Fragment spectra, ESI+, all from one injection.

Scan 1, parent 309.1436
117.0332, 44 "C8H5O+"; 130.0864, 260 "C6H12NO2+"; 135.0435, 129 "C8H7O2+"; 145.0286, 112 "C9H5O2+"; 147.1125, 159 "C6H15N2O2+"; 157.0771, 40; 158.0597, 43; 163.0391, 999 "C9H7O3+"; 164.0422, 106; 165.0461, 43; 177.0533, 27; 180.0867, 63; 203.0791, 29; 215.1330, 47; 243.1746, 28
Annotation: C15H20N2O5, [M+H]+: Caffeoyl lysine or an isomer (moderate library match). NC(CCCCNC(=O)C=Cc1ccc(O)c(O)c1)C(=O)O. Eluted at 0.7 min.

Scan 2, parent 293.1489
119.0492, 151 "C8H7O+"; 130.0864, 68 "C6H12NO2+"; 147.0447, 999 "C9H7O2+"; 147.1128, 60 "C6H15N2O2+"; 148.0475, 114; 148.1145, 24; 293.1461, 29
Annotation: Likely formula C15H20N2O4 ([M+H]+, ion C15H21N2O4+). Likely class: Cinnamic acids and derivatives. Confidence 0.99. Eluted at 1.1 min.
Candidates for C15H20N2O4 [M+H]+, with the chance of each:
NC(CCCCNC(=O)C=Cc1ccc(O)cc1)C(=O)O (in silico) (0.14)
something else (0.86)

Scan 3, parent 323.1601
117.0341, 63 "C8H5O+"; 145.0286, 475 "C9H5O2+"; 146.0319, 57; 149.0599, 51 "C9H9O2+"; 177.0547, 999 "C10H9O3+"; 178.0588, 127
Annotation: Likely formula C16H22N2O5 ([M+H]+, ion C16H23N2O5+). Likely class: Cinnamic acids and derivatives. Confidence 1.00. Eluted at 1.6 min.
Candidates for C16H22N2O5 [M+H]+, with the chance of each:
Feruloyl lysine, COc1cc(C=CC(=O)NCCCCC(N)C(=O)O)ccc1O (in silico) (0.12)
COc1cc(C=CC(=O)NC(CCCCN)C(=O)O)ccc1O (in silico) (0.03)
something else (0.85)

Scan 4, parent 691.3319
112.1103, 50; 163.0386, 60; 207.0657, 62 "C7H6FN7+•"; 220.0936, 54; 222.1138, 43 "C12H16NO3+"; 250.1015, 40 "C9H14F2N3O3+"; 377.0845, 37; 603.2423, 46 "C31H30F3N8O2+"; 620.2585, 119 "C32H33F3N7O3+"; 661.3144, 45; 662.3306, 43 "C35H41F3N8O2+•"; 672.3196, 37; 673.3282, 38; 674.3133, 36; 675.3185, 53 "C36H40F3N7O3+•"; 689.3170, 320; 691.3326, 999 "C36H42F3N8O3+ precursor"
Annotation: Level 4: C36H41F3N8O3 | [M+H]+. Eluted at 2.0 min.

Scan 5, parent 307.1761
114.1013, 38; 117.0325, 55; 131.1293, 24 "C5H15N4+"; 145.0292, 261 "C9H5O2+"; 146.0289, 37; 177.0542, 999 "C10H9O3+"; 178.0572, 126; 247.1449, 25 "C14H19N2O2+"; 248.1273, 69; 290.1499, 59 "C15H20N3O3+"; 307.1770, 219 "C15H23N4O3+ precursor"
Annotation: [M+H]+ of C15H22N4O3. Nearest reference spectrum Feruloyl agmatine, COc1cc(C=CC(=O)NCCCCN=C(N)N)ccc1O; the fit is partial, so an isomer is as likely. Compound class: Phenylpropanoids and polyketides / Cinnamic acids and derivatives. Eluted at 2.3 min.

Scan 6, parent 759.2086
177.0554, 118 "C10H9O3+"; 178.0566, 35; 197.0417, 41 "C7H10NaO5+"; 199.0360, 45 "C10H8NaO3+"; 215.0518, 133; 222.1143, 54; 315.0474, 76 "C14H12NaO7+"; 371.1622, 35; 373.0894, 73 "C17H18NaO8+"; 389.1818, 56 "C18H29O9+"; 391.0997, 999 "C17H20NaO9+"; 392.1017, 246; 393.1023, 45; 425.1429, 94 "C18H26NaO10+"; 426.1463, 44; 724.3719, 34; 757.3438, 39
Annotation: Composition C34H40NaO18+; not identified further. Confidence 0.97. Eluted at 2.5 min.

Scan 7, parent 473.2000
95.0861, 77 "C7H11+"; 105.0186, 86 "C3H5O4+"; 109.0270, 85; 109.1005, 83 "C8H13+"; 121.0999, 67; 123.1169, 383 "C9H15+"; 124.1221, 69; 125.0595, 92 "C7H9O2+"; 127.0372, 109; 137.0938, 71; 145.0502, 68 "C6H9O4+"; 149.0944, 160; 159.0313, 67; 161.1292, 75; 177.0546, 187 "C10H9O3+"; 189.1278, 149 "C13H17O+"; 207.1375, 999 "C13H19O2+"; 208.1395, 219; 225.1480, 491 "C13H21O3+"; 226.1496, 119; 231.0488, 80; 314.1372, 252 "C15H22O7+•"
Annotation: Likely formula C22H32O11 ([M+H]+, ion C22H33O11+). Confidence 0.91. Eluted at 2.6 min.

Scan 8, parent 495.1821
109.0657, 52 "C7H9O+"; 123.0429, 49; 137.0588, 57; 151.0751, 100 "C9H11O2+"; 161.0605, 48 "C10H9O2+"; 162.0680, 45; 177.0560, 108; 227.0491, 71; 229.1194, 184 "C13H18NaO2+"; 230.1182, 45; 231.1353, 49 "C13H20NaO2+"; 245.0652, 66 "C10H13O7+"; 247.1348, 43; 271.0394, 67; 287.0363, 176; 289.0529, 999 "C9H14NaO9+"; 290.0576, 76; 451.1931, 127 "C21H32NaO9+"; 493.2165, 70; 495.1824, 532 "C22H32NaO11+ precursor"
Annotation: Likely formula C22H32O11 ([M+Na]+, ion C22H32NaO11+). Confidence 0.96. Eluted at 2.6 min.

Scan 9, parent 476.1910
121.0663, 57; 127.0423, 41; 137.0600, 48 "C8H9O2+"; 145.0277, 128 "C9H5O2+"; 177.0547, 999 "C10H9O3+"; 178.0590, 141; 207.1399, 39; 297.1356, 48; 311.1396, 37; 314.1374, 863 "C15H22O7+•"; 315.1426, 119; 473.1596, 115; 474.1576, 54
Annotation: Composition C24H30NO9+; not identified further. Likely class: Organooxygen compounds. Confidence 1.00. Eluted at 2.7 min.

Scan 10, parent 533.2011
161.0598, 220 "C10H9O2+"; 167.0706, 999 "C9H11O3+"; 168.0725, 93; 175.0753, 266 "C11H11O2+"; 187.0753, 304 "C12H11O2+"; 188.0793, 69; 191.0710, 148 "C11H11O3+"; 199.0747, 161; 209.0781, 79; 249.0897, 114; 277.0859, 77 "C18H13O3+"; 281.1160, 180; 289.0888, 169; 303.0505, 93 "C15H11O7+"; 309.1105, 261; 310.1153, 63; 321.1137, 160 "C20H17O4+"; 322.1174, 71; 326.1133, 67; 341.1369, 373; 342.1374, 78; 353.1384, 117 "C21H21O5+"
Annotation: Composition C27H33O11+; not identified further. Confidence 1.00. Eluted at 2.8 min.

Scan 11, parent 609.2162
115.0386, 29; 127.0426, 23; 137.0609, 25; 145.0498, 25; 157.0645, 38; 159.0818, 24; 174.0672, 37; 175.0757, 25; 187.0740, 27; 189.0915, 122 "C12H13O2+"; 201.0900, 74; 203.1066, 79 "C13H15O2+"; 217.0884, 25; 219.1017, 999 "C13H15O3+"; 220.1035, 124; 279.0948, 22; 303.0502, 91 "C15H11O7+"; 304.0610, 26; 430.3283, 21; 463.0900, 23; 576.3892, 32; 590.3696, 24
Annotation: Likely formula C29H36O14 ([M+H]+, ion C29H37O14+). Likely class: Lignan glycosides. Confidence 0.95. Eluted at 3.1 min.
Candidates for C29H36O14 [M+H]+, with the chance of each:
COc1cc(C2c3cc(O)c(OC)cc3CC(CO)C2COC2OC(COC(=O)CC(=O)O)C(O)C(O)C2O)ccc1O (in silico) (0.11)
something else (0.89)

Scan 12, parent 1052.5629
115.0395, 72 "C5H7O3+"; 127.0391, 63 "C6H7O3+"; 133.0486, 55; 145.0500, 172 "C6H9O4+"; 161.1329, 91 "C12H17+"; 163.0605, 152 "C6H11O5+"; 255.2106, 342 "C19H27+"; 256.2149, 77; 273.2213, 203 "C19H29O+"; 398.3395, 92; 416.3530, 309 "C27H46NO2+"; 417.3552, 82; 435.2692, 78 "C32H35O+"; 578.4036, 468; 579.4080, 205; 1016.5464, 78 "C50H82NO20+"; 1017.5424, 56; 1034.5509, 999 "C50H84NO21+"; 1035.5544, 514; 1036.5558, 202; 1049.5321, 70; 1050.5343, 55
Annotation: Composition C50H86NO22+; not identified further. Likely class: Steroids and steroid derivatives. Confidence 0.99. Eluted at 3.2 min.

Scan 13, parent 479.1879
109.1009, 30 "C8H13+"; 133.1030, 42; 147.0406, 26; 155.1407, 24; 191.1413, 47 "C11H20NaO+"; 231.1360, 78 "C13H20NaO2+"; 232.1371, 25; 245.0613, 36 "C17H9O2+"; 271.0451, 55 "C11H11O8+"; 289.0534, 104 "C9H14NaO9+"; 375.1790, 36 "C19H28NaO6+"; 393.1856, 224; 394.1910, 49; 395.1954, 38; 409.1490, 31; 417.1911, 64 "C21H30NaO7+"; 435.1986, 646 "C21H32NaO8+"; 436.2022, 145; 437.2154, 64; 479.1870, 999 "C22H32NaO10+ precursor"
Annotation: Likely formula C22H32O10 ([M+Na]+, ion C22H32NaO10+). Confidence 0.96. Eluted at 3.3 min.
Candidates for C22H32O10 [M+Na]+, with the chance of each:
CC1=CC(=O)CC(C)(C)C1C=CC(C)OC1OC(COC(=O)CC(=O)O)C(O)C(O)C1O (in silico) (0.19)
something else (0.81)

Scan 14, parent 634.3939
131.0859, 52 "C10H11+"; 147.1152, 43; 149.0965, 168 "C10H13O+"; 157.1017, 99 "C12H13+"; 159.1170, 43 "C12H15+"; 163.1107, 66; 253.1954, 448 "C19H25+"; 254.1984, 81; 271.2056, 191 "C19H27O+"; 272.2077, 52; 377.2834, 40; 433.2564, 134; 434.2605, 45; 545.3452, 207; 546.3498, 94; 556.3600, 65; 557.3597, 44; 574.3725, 999 "C33H52NO7+"; 575.3766, 377; 576.3816, 91; 616.3844, 76 "C35H54NO8+"; 634.3947, 394 "C35H56NO9+ precursor"
Annotation: Likely formula C35H55NO9 ([M+H]+, ion C35H56NO9+). Likely class: Steroids and steroid derivatives. Confidence 0.97. Eluted at 3.4 min.
Candidates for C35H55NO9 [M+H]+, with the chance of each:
CC(=O)OC1CC(C)CNC12OC1CC3C4CC=C5CC(OC6OC(CO)C(O)C(O)C6O)CCC5(C)C4CCC3(C)C1C2C (in silico) (0.19)
something else (0.81)

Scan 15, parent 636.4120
131.0864, 51 "C10H11+"; 147.1178, 67 "C11H15+"; 149.0965, 199 "C10H13O+"; 161.1331, 131 "C12H17+"; 162.1304, 39; 163.1120, 85 "C11H15O+"; 255.2117, 648 "C19H27+"; 256.2144, 118; 273.2222, 115 "C19H29O+"; 435.2746, 374 "C25H39O6+"; 436.2776, 102; 547.3627, 192 "C32H51O7+"; 548.3664, 74; 558.3780, 79 "C33H52NO6+"; 559.3734, 39; 576.3909, 999 "C33H54NO7+"; 577.3926, 388; 578.4004, 164; 579.4047, 48; 618.4012, 105 "C35H56NO8+"; 619.4034, 48; 636.4118, 452 "C35H58NO9+ precursor"
Annotation: Likely formula C35H57NO9 ([M+H]+, ion C35H58NO9+). Likely class: Steroids and steroid derivatives. Confidence 0.95. Eluted at 3.4 min.
Candidates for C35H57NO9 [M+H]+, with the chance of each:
CC(=O)OC1CC(C)CNC12OC1CC3C4CCC5CC(OC6OC(CO)C(O)C(O)C6O)CCC5(C)C4CCC3(C)C1C2C (in silico) (0.19)
something else (0.81)

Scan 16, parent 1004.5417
97.0296, 48 "C5H5O2+"; 114.0917, 32 "C6H12NO+"; 115.0406, 49; 126.1271, 37 "C8H16N+"; 127.0391, 21 "C6H7O3+"; 133.0502, 40 "C5H9O4+"; 145.0491, 34 "C6H9O4+"; 161.1326, 50 "C12H17+"; 229.0714, 20 "C10H13O6+"; 255.2109, 170 "C19H27+"; 256.2133, 37; 273.2222, 77 "C19H29O+"; 274.2248, 22; 398.3399, 34; 416.3521, 95 "C27H46NO2+"; 417.3527, 29; 435.2758, 30 "C25H39O6+"; 578.4016, 34; 986.5312, 87 "C49H80NO19+"; 987.5377, 41 "C49H81NO19+•"; 988.5344, 24; 1004.5439, 999 "C49H82NO20+ precursor"
Annotation: Likely formula C49H81NO20 ([M+H]+, ion C49H82NO20+). Likely class: Steroids and steroid derivatives. Confidence 0.97. Eluted at 3.5 min.

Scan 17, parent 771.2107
111.0434, 67 "C6H7O2+"; 147.0444, 999 "C9H7O2+"; 148.0460, 137; 149.0561, 68; 169.0512, 55; 177.0554, 112 "C10H9O3+"; 213.0862, 55; 293.1007, 181; 314.1302, 63; 317.0648, 926 "C16H13O7+"; 317.1266, 69; 318.0668, 346
Annotation: Composition C37H39O18+; not identified further. Likely class: Flavonoids. Confidence 0.96. Eluted at 3.6 min.

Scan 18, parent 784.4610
114.0927, 55; 124.1128, 58 "C8H14N+"; 126.1302, 58; 147.1187, 68; 159.1135, 70; 161.1326, 55 "C12H17+"; 175.0384, 55 "C10H7O3+"; 177.0549, 62 "C10H9O3+"; 207.0656, 999 "C11H11O4+"; 208.0685, 147; 255.2101, 250 "C19H27+"; 256.2192, 62; 273.2264, 69; 307.0951, 57; 325.1082, 149 "C19H17O5+"; 351.0877, 69 "C20H15O6+"; 369.1183, 144 "C17H21O9+"; 370.1176, 77; 641.3332, 66 "C36H49O10+"; 766.4470, 236; 767.4496, 100; 784.4620, 818 "C44H66NO11+ precursor"
Annotation: Composition C44H66NO11+; not identified further. Likely class: Steroids and steroid derivatives. Confidence 0.92. Eluted at 3.7 min.

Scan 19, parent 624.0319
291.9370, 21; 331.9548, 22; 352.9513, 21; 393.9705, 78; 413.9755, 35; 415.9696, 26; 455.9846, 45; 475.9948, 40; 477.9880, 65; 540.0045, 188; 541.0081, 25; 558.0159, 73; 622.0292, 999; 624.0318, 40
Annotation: No confident match or formula. Eluted at 6.0 min.

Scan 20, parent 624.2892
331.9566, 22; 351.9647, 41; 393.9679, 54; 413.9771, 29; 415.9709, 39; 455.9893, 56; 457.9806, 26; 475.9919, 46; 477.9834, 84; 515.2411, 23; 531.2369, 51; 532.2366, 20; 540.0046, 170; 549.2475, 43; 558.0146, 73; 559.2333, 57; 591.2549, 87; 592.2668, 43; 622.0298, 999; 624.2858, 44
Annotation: No confident match or formula. Eluted at 7.6 min.

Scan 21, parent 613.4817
105.0696, 106 "C8H9+"; 107.0870, 98; 109.1016, 136 "C8H13+"; 121.1013, 107 "C9H13+"; 133.1018, 120 "C10H13+"; 135.1170, 124 "C10H15+"; 145.1008, 128 "C11H13+"; 147.1172, 108 "C11H15+"; 149.1330, 117 "C11H17+"; 159.1165, 106 "C12H15+"; 161.1326, 114 "C12H17+"; 163.1492, 98 "C12H19+"; 173.1330, 102 "C13H17+"; 259.2043, 122; 261.2216, 204 "C18H29O+"; 335.2575, 397 "C21H35O3+"; 337.2730, 165 "C21H37O3+"; 521.4342, 113 "C36H57O2+"; 595.4700, 166; 596.4724, 101; 610.3022, 102; 613.4816, 999 "C39H65O5+ precursor"
Annotation: Likely formula C39H64O5 ([M+H]+, ion C39H65O5+). Likely class: Glycerolipids. Confidence 0.93. Eluted at 8.3 min.

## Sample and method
Organism: Solanum lycopersicum
Mass spectrometer: maXis
Method: maXis QTOF, C18, positive mode
Material: leaf
Project: 3D Nightshade MaXis
Tags: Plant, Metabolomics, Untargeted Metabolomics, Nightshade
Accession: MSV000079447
